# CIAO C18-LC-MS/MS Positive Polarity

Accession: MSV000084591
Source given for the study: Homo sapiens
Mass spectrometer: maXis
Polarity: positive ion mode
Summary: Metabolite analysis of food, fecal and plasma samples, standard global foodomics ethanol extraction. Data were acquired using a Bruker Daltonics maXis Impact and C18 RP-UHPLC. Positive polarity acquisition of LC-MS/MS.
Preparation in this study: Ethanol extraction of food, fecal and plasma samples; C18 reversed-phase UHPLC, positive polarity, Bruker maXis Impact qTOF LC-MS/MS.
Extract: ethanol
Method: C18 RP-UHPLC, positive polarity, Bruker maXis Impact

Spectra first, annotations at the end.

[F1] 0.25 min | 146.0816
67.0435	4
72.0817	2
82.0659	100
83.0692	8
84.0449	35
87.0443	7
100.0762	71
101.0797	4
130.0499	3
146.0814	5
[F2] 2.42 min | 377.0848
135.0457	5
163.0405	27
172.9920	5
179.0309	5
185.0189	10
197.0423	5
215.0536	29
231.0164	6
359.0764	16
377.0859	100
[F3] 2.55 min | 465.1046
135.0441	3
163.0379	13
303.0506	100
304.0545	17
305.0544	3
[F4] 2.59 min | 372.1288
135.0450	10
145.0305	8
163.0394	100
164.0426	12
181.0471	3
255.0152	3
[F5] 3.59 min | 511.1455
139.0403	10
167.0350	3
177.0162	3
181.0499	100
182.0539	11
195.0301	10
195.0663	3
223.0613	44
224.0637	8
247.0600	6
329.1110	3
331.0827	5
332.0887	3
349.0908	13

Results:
F1 (146.0816): Ion C6H12NO3+, likely [M+H]+ of C6H11NO3; structure open. Class: Carboxylic acids and derivatives.
Fragment ions: m/z 146.0814 C6H12NO3+ precursor; m/z 100.0762 C5H10NO+ (CH2O2 lost); m/z 87.0443 C4H7O2+ (C2H5NO lost); m/z 84.0449 C4H6NO+ (C2H6O2 lost); m/z 82.0659 C5H8N+ (CH2O2 + H2O lost)
Structure candidates for C6H11NO3 [M+H]+, most likely first: 0.30 CN1CC(O)CC1C(=O)O; 0.09 O=C(O)C1CCC(O)CN1; 0.61 none of these
F2 (377.0848): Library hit: Chlorogenic Acid; C16H18O9; [M+Na]+; O=C(C=Cc1ccc(O)c(O)c1)OC1CC(O)(C(=O)O)CC(O)C1O.
Fragment ions: m/z 377.0859 C16H18NaO9+ precursor; m/z 359.0764 C16H16NaO8+ (H2O lost); m/z 215.0536 C7H12NaO6+; m/z 197.0423 C7H10NaO5+; m/z 163.0405 C9H7O3+ caffeoyl acylium
F3 (465.1046): Ion formula C21H21O12+; adduct and structure open. Class: Flavonoids.
Fragment ions: m/z 303.0506 C15H11O7+
F4 (372.1288): Ion C16H22NO9+, likely [M+NH4]+ of C16H18O9; structure open. Class: Cinnamic acids and derivatives.
Fragment ions: m/z 163.0394 C9H7O3+; m/z 135.0450 C8H7O2+
Structure candidates for C16H18O9 [M+NH4]+, most likely first: 0.10 Chlorogenic Acid, O=C(C=Cc1ccc(O)c(O)c1)OC1CC(O)(C(=O)O)CC(O)C1O; 0.90 none of these
F5 (511.1455): Ion C23H27O13+, likely [M+H]+ of C23H26O13; structure open.
Fragment ions: m/z 349.0908 C17H17O8+; m/z 331.0827 C17H15O7+; m/z 247.0600 C13H11O5+; m/z 223.0613 C11H11O5+; m/z 195.0301 C9H7O5+; m/z 181.0499 C9H9O4+; m/z 139.0403 C7H7O3+
Structure candidates for C23H26O13 [M+H]+, most likely first: 0.10 COc1cc(C(=O)C(=Cc2c(O)cc(O)cc2O)OC2OC(CO)C(O)C(O)C2O)cc(OC)c1O; 0.90 none of these
